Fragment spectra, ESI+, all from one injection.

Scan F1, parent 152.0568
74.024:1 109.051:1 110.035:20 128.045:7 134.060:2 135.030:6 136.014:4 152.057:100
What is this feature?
Ion formula C5H6N5O+; adduct and structure open. Likely class: Imidazopyrimidines. (p = 1.00). Retention 0.4 min.
Peaks:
152.057 = C5H6N5O+ precursor
135.030 = C5H3N4O+ (NH3 lost)
110.035 = C4H4N3O+ (CH2N2 lost)
109.051 = C4H5N4+ (HNCO lost)

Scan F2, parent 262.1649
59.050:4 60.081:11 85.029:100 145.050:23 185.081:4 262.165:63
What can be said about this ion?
acylcarnitine; CAR 5:0;O; C12H23NO5; [M+H]+. Only the carbons, unsaturation and extra oxygens of the chain are known. Retention 0.4 min.
Peaks:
262.165 = C12H24NO5+ precursor
185.081 = C9H13O4+ (C3H11NO lost)
145.050 = C6H9O4+ (C6H15NO lost)
85.029 = C4H5O2+ (C8H19NO3 lost)
60.081 = C3H10N+
59.050 = C3H7O+

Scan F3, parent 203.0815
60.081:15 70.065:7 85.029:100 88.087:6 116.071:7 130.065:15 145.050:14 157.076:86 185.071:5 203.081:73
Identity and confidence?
C11H11N2O2+; most likely C11H10N2O2 as [M+H]+. No structure assigned. (p = 0.90). Retention 0.4 min.
Peaks:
203.081 = C11H11N2O2+ precursor
185.071 = C11H9N2O+ (H2O lost)
157.076 = C10H9N2+ (CH2O2 lost)
130.065 = C9H8N+ (C2H3NO2 lost)
85.029 = C4H5O2+ (C7H6N2 lost)

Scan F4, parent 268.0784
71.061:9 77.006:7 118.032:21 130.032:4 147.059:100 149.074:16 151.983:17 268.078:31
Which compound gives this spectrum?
C8H18N3O3S2+; most likely C8H17N3O3S2 as [M+H]+. No structure assigned. Likely class: Carboxylic acids and derivatives. (p = 0.97). Retention 0.5 min.
Possible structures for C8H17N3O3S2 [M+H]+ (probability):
NCCC(=O)NCCSSCC(N)C(=O)O (in silico) (0.21)
something else (0.79)
Peaks:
268.078 = C8H18N3O3S2+ precursor
151.983 = C3H6NO2S2+ (C5H12N2O lost)
149.074 = C5H13N2OS+ (C3H5NO2S lost)
147.059 = C5H11N2OS+ (C3H7NO2S lost)
130.032 = C5H8NOS+ (C3H10N2O2S lost)
118.032 = C4H8NOS+ (C4H10N2O2S lost)
77.006 = C2H5OS+ (C6H13N3O2S lost)
71.061 = C3H7N2+ (C5H11NO3S2 lost)

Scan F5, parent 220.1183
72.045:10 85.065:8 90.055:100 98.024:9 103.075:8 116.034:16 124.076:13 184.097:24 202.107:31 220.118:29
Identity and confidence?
[M+H]+ of pantothenic acid (C9H17NO5); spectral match. CC(C)(CO)C(O)C(=O)NCCC(=O)O. Class: Organic oxygen compounds / Organooxygen compounds. Retention 0.6 min.
Peaks:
220.118 = C9H18NO5+ precursor
202.107 = C9H16NO4+ (H2O lost)
184.097 = C9H14NO3+ (2 H2O lost)
124.076 = C7H10NO+ (C2H8O4 lost)
116.034 = C4H6NO3+ (*C(=O)NCCC(=O)O)
103.075 = C5H11O2+ (*C(O)C(C)(C)CO)
98.024 = C4H4NO2+ (C5H14O3 lost)
90.055 = C3H8NO2+ (C6H10O3 lost)
85.065 = C5H9O+ (C4H9NO4 lost)
72.045 = C3H6NO+ (C6H12O4 lost)

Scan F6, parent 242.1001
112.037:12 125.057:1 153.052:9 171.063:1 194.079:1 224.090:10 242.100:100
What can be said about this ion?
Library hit: pantothenic acid; C9H17NO5; [M+Na]+; CC(C)(CO)C(O)C(=O)NCCC(=O)O. Compound class: Organic oxygen compounds / Organooxygen compounds. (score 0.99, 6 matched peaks). Retention 0.6 min.
Peaks:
242.100 = C9H17NNaO5+ precursor
224.090 = C9H15NNaO4+ (H2O lost)
194.079 = C8H13NNaO3+ (CH4O2 lost)
171.063 = C6H12NaO4+ (C3H5NO lost)
153.052 = C6H10NaO3+ (C3H7NO2 lost)
125.057 = C5H10NaO2+ (C4H7NO3 lost)
112.037 = C3H7NNaO2+ (C6H10O3 lost)

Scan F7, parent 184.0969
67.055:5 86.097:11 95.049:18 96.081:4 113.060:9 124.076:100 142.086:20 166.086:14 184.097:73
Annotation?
Ion formula C9H14NO3+; adduct and structure open. (p = 1.00). Retention 0.6 min.
Peaks:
184.097 = C9H14NO3+ precursor
166.086 = C9H12NO2+ (H2O lost)
142.086 = C7H12NO2+ (C2H2O lost)
124.076 = C7H10NO+ (C2H4O2 lost)
113.060 = C6H9O2+ (C3H5NO lost)
96.081 = C6H10N+ (C3H4O3 lost)
95.049 = C6H7O+ (C3H7NO2 lost)
86.097 = C5H12N+ (C4H2O3 lost)
67.055 = C5H7+ (C4H7NO3 lost)

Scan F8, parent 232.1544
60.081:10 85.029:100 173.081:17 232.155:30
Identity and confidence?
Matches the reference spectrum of CAR 4:0: C11H22NO4, ion [M]+. Class: acylcarnitine. Retention 0.6 min.
Peaks:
232.155 = C11H22NO4+ precursor
173.081 = C8H13O4+ (C3H9N lost)
85.029 = C4H5O2+ (C7H17NO2 lost)
60.081 = C3H10N+ (C8H12O4 lost)

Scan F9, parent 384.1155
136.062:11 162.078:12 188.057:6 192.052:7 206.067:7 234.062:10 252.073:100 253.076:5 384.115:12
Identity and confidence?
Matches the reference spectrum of S-N6-succinyladenosine. Formula C14H17N5O8, ion [M+H]+, structure O=C(O)CC(Nc1ncnc2c1ncn2C1OC(CO)C(O)C1O)C(=O)O. Belongs to Purine nucleosides. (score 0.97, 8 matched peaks). Retention 0.6 min.
Peaks:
384.115 = C14H18N5O8+ precursor
252.073 = C9H10N5O4+ (*n1cnc2c(NC(CC(=O)O)C(=O)O)ncnc21)
234.062 = C9H8N5O3+ (C5H10O5 lost)
206.067 = C8H8N5O2+ (C6H10O6 lost)
192.052 = C7H6N5O2+ (C7H12O6 lost)
188.057 = C8H6N5O+ (C6H12O7 lost)
162.078 = C7H8N5+
136.062 = C5H6N5+ protonated adenine

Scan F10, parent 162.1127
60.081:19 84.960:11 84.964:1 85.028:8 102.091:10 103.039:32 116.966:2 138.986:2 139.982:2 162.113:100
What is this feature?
Ion formula C7H16NO3+; adduct and structure open. Likely class: Organonitrogen compounds. (p = 1.00). Retention 0.8 min.
Peaks:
162.113 = C7H16NO3+ precursor
103.039 = C4H7O3+ (C3H9N lost)
102.091 = C5H12NO+ (C2H4O2 lost)
85.028 = C4H5O2+ (C3H11NO lost)
60.081 = C3H10N+ (C4H6O3 lost)

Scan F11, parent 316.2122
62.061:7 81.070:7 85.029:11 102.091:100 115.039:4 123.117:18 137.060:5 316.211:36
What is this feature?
C16H30NO5+; most likely C16H29NO5 as [M+H]+. No structure assigned. (p = 0.84). Retention 2.1 min.
Possible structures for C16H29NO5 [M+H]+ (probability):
CC1(C)CC(OC(=O)CCCC(=O)O)CC(C)(C)N1CCO (in silico) (0.05)
COC(=O)CCC(=O)OCCN1C(C)(C)CC(O)CC1(C)C (0.03)
COC(=O)CCC(=O)OC1CC(C)(C)N(CCO)C(C)(C)C1 (in silico) (0.03)
something else (0.89)
Peaks:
316.211 = C16H30NO5+ precursor
137.060 = C8H9O2+ (C8H21NO3 lost)
123.117 = C9H15+ (C7H15NO5 lost)
115.039 = C5H7O3+
102.091 = C5H12NO+
85.029 = C4H5O2+
81.070 = C6H9+
62.061 = C2H8NO+

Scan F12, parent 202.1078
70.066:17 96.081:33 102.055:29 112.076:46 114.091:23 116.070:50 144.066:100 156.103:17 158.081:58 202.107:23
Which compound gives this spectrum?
Ion formula C9H16NO4+; adduct and structure open. (p = 1.00). Retention 2.2 min.
Peaks:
202.107 = C9H16NO4+ precursor
158.081 = C7H12NO3+ (C2H4O lost)
156.103 = C8H14NO2+ (CH2O2 lost)
144.066 = C6H10NO3+ (C3H6O lost)
116.070 = C5H10NO2+ (C4H6O2 lost)
114.091 = C6H12NO+ (C3H4O3 lost)
112.076 = C6H10NO+ (C3H6O3 lost)
102.055 = C4H8NO2+ (C5H8O2 lost)
96.081 = C6H10N+ (C3H6O4 lost)
70.066 = C4H8N+ (C5H8O4 lost)

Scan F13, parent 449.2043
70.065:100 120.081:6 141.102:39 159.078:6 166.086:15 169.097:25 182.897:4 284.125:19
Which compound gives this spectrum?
C21H29N4O7+; most likely C21H28N4O7 as [M+H]+. No structure assigned. Likely class: Polypeptides. (p = 0.99). Retention 2.2 min.
Possible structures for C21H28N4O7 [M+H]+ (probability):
CC(NC(=O)C1CCCN1)C(=O)NC(CC(=O)O)C(=O)NC(Cc1ccccc1)C(=O)O (in silico) (0.15)
CC(N)C(=O)N1CCCC1C(=O)NC(CC(=O)O)C(=O)NC(Cc1ccccc1)C(=O)O (in silico) (0.09)
something else (0.76)
Peaks:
169.097 = C8H13N2O2+
166.086 = C9H12NO2+
141.102 = C7H13N2O+
120.081 = C8H10N+
70.065 = C4H8N+

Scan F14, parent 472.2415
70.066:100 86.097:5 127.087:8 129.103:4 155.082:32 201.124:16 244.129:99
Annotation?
Ion formula C20H34N5O8+; adduct and structure open. Likely class: Polypeptides. (p = 0.95). Retention 2.2 min.
Peaks:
244.129 = C10H18N3O4+
201.124 = C9H17N2O3+
155.082 = C7H11N2O2+
129.103 = C6H13N2O+
127.087 = C6H11N2O+
86.097 = C5H12N+
70.066 = C4H8N+

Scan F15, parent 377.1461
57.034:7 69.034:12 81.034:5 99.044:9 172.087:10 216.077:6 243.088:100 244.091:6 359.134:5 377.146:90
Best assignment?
Level 2: Riboflavin | C17H20N4O6 | [M+H]+ | Cc1cc2nc3c(O)nc(=O)nc-3n(CC(O)C(O)C(O)CO)c2cc1C. Retention 2.5 min.
Peaks:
377.146 = C17H21N4O6+ precursor
359.134 = C17H19N4O5+ (H2O lost)
243.088 = C12H11N4O2+ (*n1c2nc(=O)nc(O)c-2nc2cc(C)c(C)cc21)
216.077 = C11H10N3O2+ (C6H11NO4 lost)
172.087 = C10H10N3+
99.044 = C5H7O2+
81.034 = C5H5O+
69.034 = C4H5O+
57.034 = C3H5O+

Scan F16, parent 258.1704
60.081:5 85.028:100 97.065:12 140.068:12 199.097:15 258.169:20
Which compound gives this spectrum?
Level 3: CAR 6:1 | C13H23NO4 | [M+H]+. Retention 2.6 min.
Peaks:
258.169 = C13H24NO4+ precursor
199.097 = C10H15O4+ (C3H9N lost)
97.065 = C6H9O+ (C7H15NO3 lost)
85.028 = C4H5O2+ (C9H19NO2 lost)
60.081 = C3H10N+ (C10H14O4 lost)

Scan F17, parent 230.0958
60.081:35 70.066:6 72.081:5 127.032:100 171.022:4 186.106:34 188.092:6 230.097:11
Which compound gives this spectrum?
Ergothioneine, C9H16N3O2S, [M]+, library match (level 2). SMILES C[N+](C)(C)C(Cc1c[nH]c(=S)[nH]1)C(=O)O. Belongs to Organic acids and derivatives > Carboxylic acids and derivatives. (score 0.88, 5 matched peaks). Retention 2.6 min.
Peaks:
230.097 = C9H16N3O2S+ precursor
186.106 = C8H16N3S+ (CO2 lost)
127.032 = C5H7N2S+ (C4H9NO2 lost)
60.081 = C3H10N+ protonated trimethylamine

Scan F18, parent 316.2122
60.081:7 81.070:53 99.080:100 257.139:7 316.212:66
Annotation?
Ion formula C16H30NO5+; adduct and structure open. (p = 0.99). Retention 2.8 min.
Peaks:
316.212 = C16H30NO5+ precursor
257.139 = C13H21O5+ (C3H9N lost)
99.080 = C6H11O+
81.070 = C6H9+
60.081 = C3H10N+

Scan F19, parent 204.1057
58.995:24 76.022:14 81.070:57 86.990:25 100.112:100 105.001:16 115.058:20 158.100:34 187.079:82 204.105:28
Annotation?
Ion formula C9H18NO2S+; adduct and structure open. Likely class: Carboxylic acids and derivatives. (p = 1.00). Retention 2.9 min.
Peaks:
204.105 = C9H18NO2S+ precursor
187.079 = C9H15O2S+ (NH3 lost)
158.100 = C8H16NS+ (CH2O2 lost)
115.058 = C6H11S+ (C3H7NO2 lost)
105.001 = C3H5O2S+ (C6H13N lost)
100.112 = C6H14N+ (C3H4O2S lost)
86.990 = C3H3OS+ (C6H15NO lost)
81.070 = C6H9+ (C3H9NO2S lost)
76.022 = C2H6NS+ (C7H12O2 lost)
58.995 = C2H3S+ (C7H15NO2 lost)

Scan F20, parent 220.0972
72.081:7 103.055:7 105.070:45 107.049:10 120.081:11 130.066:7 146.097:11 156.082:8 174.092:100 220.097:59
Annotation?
Ion formula C12H14NO3+; adduct and structure open. Likely class: Carboxylic acids and derivatives. (p = 0.98). Retention 2.9 min.
Peaks:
220.097 = C12H14NO3+ precursor
174.092 = C11H12NO+ (CH2O2 lost)
146.097 = C10H12N+ (C2H2O3 lost)
130.066 = C9H8N+ (C3H6O3 lost)
120.081 = C8H10N+ (C4H4O3 lost)
107.049 = C7H7O+ (C5H7NO2 lost)
105.070 = C8H9+ (C4H5NO3 lost)
103.055 = C8H7+ (C4H7NO3 lost)
72.081 = C4H10N+ (C8H4O3 lost)

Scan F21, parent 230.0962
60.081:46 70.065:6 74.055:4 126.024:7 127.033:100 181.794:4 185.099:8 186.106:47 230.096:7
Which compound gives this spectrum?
[M]+, C9H16N3O2S, C[N+](C)(C)C(Cc1c[nH]c(=S)[nH]1)C(=O)O, Ergothioneine [level 2]. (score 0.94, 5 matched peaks). Retention 3.1 min.
Peaks:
230.096 = C9H16N3O2S+ precursor
186.106 = C8H16N3S+ (CO2 lost)
127.033 = C5H7N2S+ (C4H9NO2 lost)
60.081 = C3H10N+ protonated trimethylamine

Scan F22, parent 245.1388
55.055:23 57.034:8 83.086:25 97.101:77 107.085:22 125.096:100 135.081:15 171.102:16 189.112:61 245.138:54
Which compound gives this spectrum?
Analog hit: Diethyl 2-methyl-3-oxosuccinate | CCOC(=O)C(=O)C(C)C(=O)OCC | [M+H]+ | delta +42.0470 | +C3H6. Likely C12H20O5, observed as [M+H]+. Treat the relationship as a lead only. Retention 3.2 min.
Peaks:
245.138 = C12H21O5+ precursor
189.112 = C9H17O4+ (C3H4O lost)
171.102 = C9H15O3+ (C3H6O2 lost)
135.081 = C9H11O+ (C3H10O4 lost)
125.096 = C8H13O+ (C4H8O4 lost)
107.085 = C8H11+ (C4H10O5 lost)
97.101 = C7H13+ (C5H8O5 lost)
83.086 = C6H11+ (C6H10O5 lost)
57.034 = C3H5O+ (C9H16O4 lost)
55.055 = C4H7+ (C8H14O5 lost)

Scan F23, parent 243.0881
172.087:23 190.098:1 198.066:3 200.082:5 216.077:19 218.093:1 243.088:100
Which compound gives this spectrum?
lumichrome, C12H10N4O2, [M+H]+, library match (level 2). SMILES Cc1cc2nc3[nH]c(=O)[nH]c(=O)c3nc2cc1C. Belongs to Pteridines and derivatives. Retention 3.2 min.
Peaks:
243.088 = C12H11N4O2+ precursor
216.077 = C11H10N3O2+ (HCN lost)
200.082 = C11H10N3O+ (HNCO lost)
198.066 = C11H8N3O+ (CH3NO lost)
172.087 = C10H10N3+ (C2HNO2 lost)

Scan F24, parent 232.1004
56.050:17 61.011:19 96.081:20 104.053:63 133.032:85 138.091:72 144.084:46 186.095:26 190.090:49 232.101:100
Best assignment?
Best ion formula, uncertain: C10H18NO3S+. (p = 0.77). Retention 3.5 min.
Possible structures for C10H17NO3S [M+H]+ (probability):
CSCCC(NC(C)=CC(C)=O)C(=O)O (in silico) (0.19)
something else (0.81)
Peaks:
232.101 = C10H18NO3S+ precursor
190.090 = C8H16NO2S+ (C2H2O lost)
186.095 = C9H16NOS+ (CH2O2 lost)
144.084 = C7H14NS+ (C3H4O3 lost)
138.091 = C8H12NO+ (C2H6O2S lost)
133.032 = C5H9O2S+ (C5H9NO lost)
104.053 = C4H10NS+ (C6H8O3 lost)
96.081 = C6H10N+ (C4H8O3S lost)
61.011 = C2H5S+ (C8H13NO3 lost)
56.050 = C3H6N+ (C7H12O3S lost)

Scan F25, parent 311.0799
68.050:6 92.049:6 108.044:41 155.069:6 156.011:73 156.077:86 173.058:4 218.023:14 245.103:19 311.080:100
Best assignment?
Putatively Sulfadimethoxine (C12H14N4O4S, [M+H]+): COc1cc(NS(=O)(=O)c2ccc(N)cc2)nc(OC)n1 Could also be Sulfadoxine (COc1ncnc(NS(=O)(=O)c2ccc(N)cc2)c1OC). (Benzenoids > Benzene and substituted derivatives). Retention 3.7 min.
Peaks:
311.080 = C12H15N4O4S+ precursor
245.103 = C12H13N4O2+ (H2O2S lost)
218.023 = C6H8N3O4S+ (C6H7N lost)
156.077 = C6H10N3O2+ (C6H5NO2S lost)
156.011 = C6H6NO2S+ (C6H9N3O2 lost)
108.044 = C6H6NO+
92.049 = C6H6N+

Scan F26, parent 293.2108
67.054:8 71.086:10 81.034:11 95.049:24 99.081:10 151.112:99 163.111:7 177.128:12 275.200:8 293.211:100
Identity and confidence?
Ion formula C18H29O3+; adduct and structure open. (p = 1.00). Retention 3.8 min.
Peaks:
293.211 = C18H29O3+ precursor
275.200 = C18H27O2+ (H2O lost)
177.128 = C12H17O+ (C6H12O2 lost)
163.111 = C11H15O+ (C7H14O2 lost)
151.112 = C10H15O+ (C8H14O2 lost)
99.081 = C6H11O+ (C12H18O2 lost)
95.049 = C6H7O+ (C12H22O2 lost)
81.034 = C5H5O+
71.086 = C5H11+
67.054 = C5H7+

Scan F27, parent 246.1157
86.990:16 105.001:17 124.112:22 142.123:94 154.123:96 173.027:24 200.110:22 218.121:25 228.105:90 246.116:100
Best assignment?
Ion formula C11H20NO3S+; adduct and structure open. Likely class: Carboxylic acids and derivatives. (p = 0.98). Retention 3.8 min.
Peaks:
246.116 = C11H20NO3S+ precursor
228.105 = C11H18NO2S+ (H2O lost)
218.121 = C10H20NO2S+ (CO lost)
200.110 = C10H18NOS+ (CH2O2 lost)
173.027 = C7H9O3S+ (C4H11N lost)
154.123 = C9H16NO+ (C2H4O2S lost)
142.123 = C8H16NO+ (C3H4O2S lost)
124.112 = C8H14N+ (C3H6O3S lost)
105.001 = C3H5O2S+ (C8H15NO lost)
86.990 = C3H3OS+ (C8H17NO2 lost)

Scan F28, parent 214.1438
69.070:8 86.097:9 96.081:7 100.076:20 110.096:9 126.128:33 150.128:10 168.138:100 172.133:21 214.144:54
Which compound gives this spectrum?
C11H20NO3+; most likely C11H19NO3 as [M+H]+. No structure assigned. Likely class: Carboxylic acids and derivatives. (p = 0.95). Retention 3.9 min.
Possible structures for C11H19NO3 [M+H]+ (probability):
4-methyl-2-[[(Z)-4-oxopent-2-en-2-yl]amino]pentanoic acid, CC(=O)C=C(C)NC(CC(C)C)C(=O)O (0.30)
CCC(C)C(NC(C)=CC(C)=O)C(=O)O (in silico) (0.03)
something else (0.67)
Peaks:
214.144 = C11H20NO3+ precursor
172.133 = C9H18NO2+ (C2H2O lost)
168.138 = C10H18NO+ (CH2O2 lost)
150.128 = C10H16N+ (CH2O2 + H2O lost)
126.128 = C8H16N+ (C3H4O3 lost)
110.096 = C7H12N+ (C4H8O3 lost)
100.076 = C5H10NO+ (C6H10O2 lost)
96.081 = C6H10N+ (C5H10O3 lost)
86.097 = C5H12N+ (C6H8O3 lost)
69.070 = C5H9+ (C6H11NO3 lost)

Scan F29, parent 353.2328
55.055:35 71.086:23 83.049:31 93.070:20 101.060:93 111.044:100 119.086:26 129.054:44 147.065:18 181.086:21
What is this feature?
Ion formula C20H33O5+; adduct and structure open. (p = 1.00). Retention 3.9 min.
Peaks:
181.086 = C10H13O3+ (C10H20O2 lost)
147.065 = C6H11O4+
129.054 = C6H9O3+
119.086 = C9H11+
111.044 = C6H7O2+
101.060 = C5H9O2+
93.070 = C7H9+
83.049 = C5H7O+
71.086 = C5H11+
55.055 = C4H7+

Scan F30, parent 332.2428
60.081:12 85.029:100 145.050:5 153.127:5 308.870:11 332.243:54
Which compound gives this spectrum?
acylcarnitine; CAR 10:0;O; C17H33NO5; [M+H]+. Only the carbons, unsaturation and extra oxygens of the chain are known. Retention 4.0 min.
Peaks:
332.243 = C17H34NO5+ precursor
153.127 = C10H17O+ (C7H17NO4 lost)
145.050 = C6H9O4+ (C11H25NO lost)
85.029 = C4H5O2+
60.081 = C3H10N+

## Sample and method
Source: Mus musculus
Instrument: Q Exactive
Sex: female
Material: kidney
Method: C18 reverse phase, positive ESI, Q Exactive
Extract: methanol-water (1:1)
Project: ABX 3D Mouse Plates 17-21
Tags: Antibiotics, mouse models
